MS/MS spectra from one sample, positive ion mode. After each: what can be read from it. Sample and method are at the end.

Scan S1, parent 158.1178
50.0155 5
51.0233 9 <C4H3+>
53.0389 64 <C4H5+>
55.0182 3
77.0387 16 <C6H5+ (loss of C2H11NO2)>
81.0337 7 <C5H5O+ (loss of C3H11NO)>
95.0493 100 <C6H7O+ (loss of C2H9NO)>
105.0449 35
112.1123 4
141.0007 47
Assignment: Ion formula C8H16NO2+; adduct and structure open. Eluted at 318 s. CE 57.

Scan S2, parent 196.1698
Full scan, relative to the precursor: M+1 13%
53.0389 1 <C4H5+>
55.0182 1 <C3H3O+>
55.0545 6 <C4H7+>
56.0497 1 <C3H6N+>
67.0544 6 <C5H7+>
69.0701 3 <C5H9+>
70.0654 2 <C4H8N+>
79.0542 2 <C6H7+>
81.0700 6 <C6H9+>
83.0855 1 <C6H11+>
84.0445 4 <C4H6NO+>
84.0808 1 <C5H10N+>
91.0546 2 <C7H7+>
93.0699 1 <C7H9+>
95.0856 5 <C7H11+>
97.0645 1 <C6H9O+ (loss of C6H13N)>
98.0599 1 <C5H8NO+ (loss of C7H14)>
105.0698 1 <C8H9+ (loss of C4H13NO)>
119.0856 1 <C9H11+ (loss of C3H11NO)>
149.1329 1 <C11H17+ (loss of CH5NO)>
161.1329 1 <C12H17+ (loss of H2O + NH3)>
178.1594 1 <C12H20N+ (loss of H2O)>
196.1698 100 <C12H22NO+ (precursor)>
Assignment: Ion C12H22NO+, likely [M+H]+ of C12H21NO; structure open. Eluted at 323 s. CE 57.
Structure candidates for C12H21NO [M+H]+, most likely first: 16% 5-[(E)-oct-1-enyl]pyrrolidin-2-one, CCCCCCC=CC1CCC(=O)N1; 84% not listed

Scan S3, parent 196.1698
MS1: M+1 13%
55.0181 1 <C3H3O+>
55.0545 5 <C4H7+>
56.0497 1 <C3H6N+>
57.0701 1 <C4H9+>
65.0387 1 <C5H5+>
67.0544 5 <C5H7+>
69.0700 2 <C5H9+>
70.0651 1 <C4H8N+>
79.0545 2 <C6H7+>
81.0699 6 <C6H9+>
83.0856 1 <C6H11+>
84.0445 4 <C4H6NO+>
84.0807 1 <C5H10N+>
91.0545 1 <C7H7+>
93.0700 2 <C7H9+>
95.0855 5 <C7H11+>
97.0648 1 <C6H9O+ (loss of C6H13N)>
98.0969 1 <C6H12N+ (loss of C6H10O)>
105.0699 1 <C8H9+ (loss of C4H13NO)>
107.0856 1 <C8H11+ (loss of C4H11NO)>
119.0849 1 <C9H11+ (loss of C3H11NO)>
149.1328 1 <C11H17+ (loss of CH5NO)>
178.1597 1 <C12H20N+ (loss of H2O)>
196.1698 100 <C12H22NO+ (precursor)>
Assignment: Ion C12H22NO+, likely [M+H]+ of C12H21NO; structure open. Eluted at 327 s. CE 57.
Structure candidates for C12H21NO [M+H]+, most likely first: 16% 5-[(E)-oct-1-enyl]pyrrolidin-2-one, CCCCCCC=CC1CCC(=O)N1; 84% not listed

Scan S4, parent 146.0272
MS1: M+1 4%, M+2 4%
57.9875 5
58.9953 86 <C2H3S+ (loss of C3H5NO2)>
62.9293 4
64.9275 14
86.9899 18 <C3H3OS+ (loss of C2H5NO)>
100.0217 100 <C4H6NS+ (loss of CH2O2)>
105.0007 20 <C3H5O2S+ (loss of C2H3N)>
118.9674 3
123.9644 12
146.0271 26 <C5H8NO2S+ (precursor)>
Assignment: Ion formula C5H8NO2S+; adduct and structure open. Eluted at 323 s. CE 57.

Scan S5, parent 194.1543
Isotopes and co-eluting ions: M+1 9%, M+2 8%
53.0388 1 <C4H5+>
55.0180 1 <C3H3O+>
55.0545 1 <C4H7+>
56.0496 1 <C3H6N+>
67.0544 4 <C5H7+>
69.0700 1 <C5H9+>
70.0652 4 <C4H8N+>
79.0544 3 <C6H7+>
81.0700 3 <C6H9+>
84.0445 2 <C4H6NO+>
84.0809 2 <C5H10N+>
91.0544 2 <C7H7+>
93.0701 2 <C7H9+>
95.0490 1 <C6H7O+ (loss of C6H13N)>
95.0856 2 <C7H11+ (loss of C5H9NO)>
96.0808 1 <C6H10N+ (loss of C6H10O)>
98.0602 2 <C5H8NO+ (loss of C7H12)>
98.0968 1 <C6H12N+ (loss of C6H8O)>
105.0702 1 <C8H9+ (loss of C4H11NO)>
107.0855 1 <C8H11+ (loss of C4H9NO)>
110.0962 1 <C7H12N+ (loss of C5H8O)>
135.1168 1 <C10H15+ (loss of C2H5NO)>
138.0917 1 <C8H12NO+ (loss of C4H8)>
194.1542 100 <C12H20NO+ (precursor)>
Assignment: Ion C12H20NO+, likely [M+H]+ of C12H19NO; structure open. Eluted at 318 s. CE 57.
Structure candidates for C12H19NO [M+H]+, most likely first: 15% 1-azatricyclo[7.3.1.05,13]tridecan-2-one, O=C1CCC2CCCC3CCCN1C32; 6% 4-methyl-9-azatricyclo[7.3.0.03,5]dodecan-8-one, CC1C2CCC(=O)N3CCCC3CC12; 5% C=CCC1CCCC(=O)N2CCCC12; 74% not listed

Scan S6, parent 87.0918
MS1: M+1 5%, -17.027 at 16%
59.0606 3 <C2H7N2+ (loss of C2H4)>
70.0653 45 <C4H8N+ (loss of NH3)>
87.0918 100 <C4H11N2+ (precursor)>
Assignment: Ion C4H11N2+, likely [M+H]+ of C4H10N2; structure open. Eluted at 317 s. CE 57.
Structure candidates for C4H10N2 [M+H]+, most likely first: 16% Piperazine, C1CNCCN1; 4% pyrrolidin-3-amine, NC1CCNC1; 80% not listed

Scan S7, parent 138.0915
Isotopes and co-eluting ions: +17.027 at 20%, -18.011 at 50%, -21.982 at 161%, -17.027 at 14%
55.9347 20
65.0388 16 <C5H5+ (loss of C3H7NO)>
109.0527 100 <C6H7NO+•>
110.0603 79 <C6H8NO+ (loss of C2H4)>
121.0395 21
138.0915 44 <C8H12NO+ (precursor)>
Assignment: Ion C8H12NO+, likely [M+H]+ of C8H11NO; structure open. Eluted at 322 s. CE 57.

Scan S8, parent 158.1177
50.0154 5
51.0232 13 <C4H3+>
53.0389 69 <C4H5+>
55.0181 4
77.0386 17 <C6H5+ (loss of C2H11NO2)>
81.0336 8 <C5H5O+ (loss of C3H11NO)>
95.0492 100 <C6H7O+ (loss of C2H9NO)>
105.0448 37
112.1122 4
141.0006 41
Assignment: Ion formula C8H16NO2+; adduct and structure open. Eluted at 329 s. CE 57.

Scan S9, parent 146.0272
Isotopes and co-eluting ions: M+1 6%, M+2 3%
57.9874 5
58.9953 88 <C2H3S+ (loss of C3H5NO2)>
59.9304 3
62.9293 3
64.9275 10
86.9901 18 <C3H3OS+ (loss of C2H5NO)>
100.0217 100 <C4H6NS+ (loss of CH2O2)>
105.0006 19 <C3H5O2S+ (loss of C2H3N)>
118.9673 5
123.9645 12
146.0272 24 <C5H8NO2S+ (precursor)>
Assignment: Ion formula C5H8NO2S+; adduct and structure open. Class: Carboxylic acids and derivatives. Eluted at 318 s. CE 57.

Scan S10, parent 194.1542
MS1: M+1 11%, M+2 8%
53.0388 1 <C4H5+>
55.0182 1 <C3H3O+>
55.0546 2 <C4H7+>
56.0497 1 <C3H6N+>
67.0544 4 <C5H7+>
69.0699 1 <C5H9+>
70.0653 4 <C4H8N+>
79.0543 3 <C6H7+>
81.0701 4 <C6H9+>
84.0446 2 <C4H6NO+>
84.0809 2 <C5H10N+>
91.0543 1 <C7H7+>
93.0700 2 <C7H9+>
95.0491 1 <C6H7O+ (loss of C6H13N)>
95.0858 1 <C7H11+ (loss of C5H9NO)>
96.0806 1 <C6H10N+ (loss of C6H10O)>
98.0601 2 <C5H8NO+ (loss of C7H12)>
98.0963 1 <C6H12N+ (loss of C6H8O)>
105.0698 1 <C8H9+ (loss of C4H11NO)>
107.0854 1 <C8H11+ (loss of C4H9NO)>
138.0913 1 <C8H12NO+ (loss of C4H8)>
176.1436 1 <C12H18N+ (loss of H2O)>
194.1542 100 <C12H20NO+ (precursor)>
Assignment: Ion C12H20NO+, likely [M+H]+ of C12H19NO; structure open. Eluted at 328 s. CE 57.
Structure candidates for C12H19NO [M+H]+, most likely first: 15% 1-azatricyclo[7.3.1.05,13]tridecan-2-one, O=C1CCC2CCCC3CCCN1C32; 6% 4-methyl-9-azatricyclo[7.3.0.03,5]dodecan-8-one, CC1C2CCC(=O)N3CCCC3CC12; 5% C=CCC1CCCC(=O)N2CCCC12; 74% not listed

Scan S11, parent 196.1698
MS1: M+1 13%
53.0388 1 <C4H5+>
55.0181 1 <C3H3O+>
55.0545 7 <C4H7+>
56.0497 1 <C3H6N+>
67.0544 6 <C5H7+>
69.0700 3 <C5H9+>
70.0652 1 <C4H8N+>
79.0543 3 <C6H7+>
81.0700 5 <C6H9+>
83.0854 1 <C6H11+>
84.0445 5 <C4H6NO+>
84.0807 1 <C5H10N+>
91.0540 1 <C7H7+>
93.0701 2 <C7H9+>
95.0857 5 <C7H11+>
97.0650 1 <C6H9O+ (loss of C6H13N)>
98.0600 1 <C5H8NO+ (loss of C7H14)>
105.0697 1 <C8H9+ (loss of C4H13NO)>
119.0855 1 <C9H11+ (loss of C3H11NO)>
178.1595 1 <C12H20N+ (loss of H2O)>
196.1699 100 <C12H22NO+ (precursor)>
Assignment: Ion C12H22NO+, likely [M+H]+ of C12H21NO; structure open. Eluted at 318 s. CE 57.
Structure candidates for C12H21NO [M+H]+, most likely first: 16% 5-[(E)-oct-1-enyl]pyrrolidin-2-one, CCCCCCC=CC1CCC(=O)N1; 84% not listed

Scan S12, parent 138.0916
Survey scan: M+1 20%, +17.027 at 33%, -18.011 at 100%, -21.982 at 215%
55.9347 27
65.0387 17 <C5H5+ (loss of C3H7NO)>
72.9370 14
80.0495 21 <C5H6N+ (loss of C3H6O)>
86.9899 11
92.0495 21 <C6H6N+ (loss of C2H6O)>
109.0522 100 <C6H7NO+•>
110.0605 75 <C6H8NO+ (loss of C2H4)>
121.0397 28
138.0914 45 <C8H12NO+ (precursor)>
Assignment: Ion C8H12NO+, likely [M+H]+ of C8H11NO; structure open. Eluted at 317 s. CE 57.

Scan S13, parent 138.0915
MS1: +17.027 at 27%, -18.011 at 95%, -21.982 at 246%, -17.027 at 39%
55.9347 25
65.0388 23 <C5H5+ (loss of C3H7NO)>
72.9377 14
80.0495 25 <C5H6N+ (loss of C3H6O)>
92.0493 16 <C6H6N+ (loss of C2H6O)>
109.0525 100 <C6H7NO+•>
110.0601 61 <C6H8NO+ (loss of C2H4)>
121.0398 33
134.8979 13
138.0912 59 <C8H12NO+ (precursor)>
Assignment: Ion C8H12NO+, likely [M+H]+ of C8H11NO; structure open. Eluted at 327 s. CE 57.

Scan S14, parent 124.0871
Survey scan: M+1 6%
66.0339 2 <C4H4N+ (loss of C2H6N2)>
80.9110 1
83.0605 20 <C4H7N2+ (loss of C2H3N)>
84.0443 1
86.1067 1
96.0440 1
107.0605 3 <C6H7N2+ (loss of NH3)>
116.0796 1
124.0871 100 <C6H10N3+ (precursor)>
Assignment: Ion formula C6H10N3+; adduct and structure open. Eluted at 324 s. CE 57.

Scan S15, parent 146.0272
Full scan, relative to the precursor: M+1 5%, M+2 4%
57.9873 3
58.9952 83 <C2H3S+ (loss of C3H5NO2)>
62.9293 4
64.9275 15
86.9901 16 <C3H3OS+ (loss of C2H5NO)>
100.0217 100 <C4H6NS+ (loss of CH2O2)>
105.0006 19 <C3H5O2S+ (loss of C2H3N)>
123.9646 13
146.0272 25 <C5H8NO2S+ (precursor)>
Assignment: Ion formula C5H8NO2S+; adduct and structure open. Eluted at 328 s. CE 57.

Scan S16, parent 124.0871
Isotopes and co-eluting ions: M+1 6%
66.0341 1 <C4H4N+ (loss of C2H6N2)>
80.0896 1
83.0605 19 <C4H7N2+ (loss of C2H3N)>
84.0444 1
89.9307 1
107.0607 3 <C6H7N2+ (loss of NH3)>
124.0871 100 <C6H10N3+ (precursor)>
Assignment: Ion formula C6H10N3+; adduct and structure open. Eluted at 320 s. CE 57.

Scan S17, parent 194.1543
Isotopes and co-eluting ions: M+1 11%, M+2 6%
53.0389 1 <C4H5+>
55.0181 1 <C3H3O+>
55.0545 2 <C4H7+>
56.0497 1 <C3H6N+>
67.0544 4 <C5H7+>
69.0700 1 <C5H9+>
70.0653 4 <C4H8N+>
79.0544 3 <C6H7+>
80.0495 1 <C5H6N+>
81.0700 3 <C6H9+>
82.0653 1 <C5H8N+>
84.0446 2 <C4H6NO+>
84.0807 2 <C5H10N+>
91.0543 2 <C7H7+>
93.0701 2 <C7H9+>
95.0491 1 <C6H7O+ (loss of C6H13N)>
95.0857 2 <C7H11+ (loss of C5H9NO)>
96.0807 1 <C6H10N+ (loss of C6H10O)>
98.0600 2 <C5H8NO+ (loss of C7H12)>
98.0965 1 <C6H12N+ (loss of C6H8O)>
105.0696 1 <C8H9+ (loss of C4H11NO)>
107.0856 1 <C8H11+ (loss of C4H9NO)>
138.0918 1 <C8H12NO+ (loss of C4H8)>
176.1434 1 <C12H18N+ (loss of H2O)>
194.1542 100 <C12H20NO+ (precursor)>
Assignment: Ion C12H20NO+, likely [M+H]+ of C12H19NO; structure open. Eluted at 323 s. CE 57.
Structure candidates for C12H19NO [M+H]+, most likely first: 15% 1-azatricyclo[7.3.1.05,13]tridecan-2-one, O=C1CCC2CCCC3CCCN1C32; 6% 4-methyl-9-azatricyclo[7.3.0.03,5]dodecan-8-one, CC1C2CCC(=O)N3CCCC3CC12; 5% C=CCC1CCCC(=O)N2CCCC12; 74% not listed

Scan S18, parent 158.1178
50.0154 5
51.0233 10 <C4H3+>
53.0389 68 <C4H5+>
55.0182 3
77.0387 17 <C6H5+ (loss of C2H11NO2)>
81.0336 7 <C5H5O+ (loss of C3H11NO)>
95.0493 100 <C6H7O+ (loss of C2H9NO)>
105.0449 36
112.1123 5 <C7H14N+ (loss of CH2O2)>
141.0007 46
Assignment: Ion formula C8H16NO2+; adduct and structure open. Eluted at 324 s. CE 57.

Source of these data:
Organism listed for the study: Eggerthella lenta
Instrument: Thermo Q Exactive HF hybrid Orbitrap
Sample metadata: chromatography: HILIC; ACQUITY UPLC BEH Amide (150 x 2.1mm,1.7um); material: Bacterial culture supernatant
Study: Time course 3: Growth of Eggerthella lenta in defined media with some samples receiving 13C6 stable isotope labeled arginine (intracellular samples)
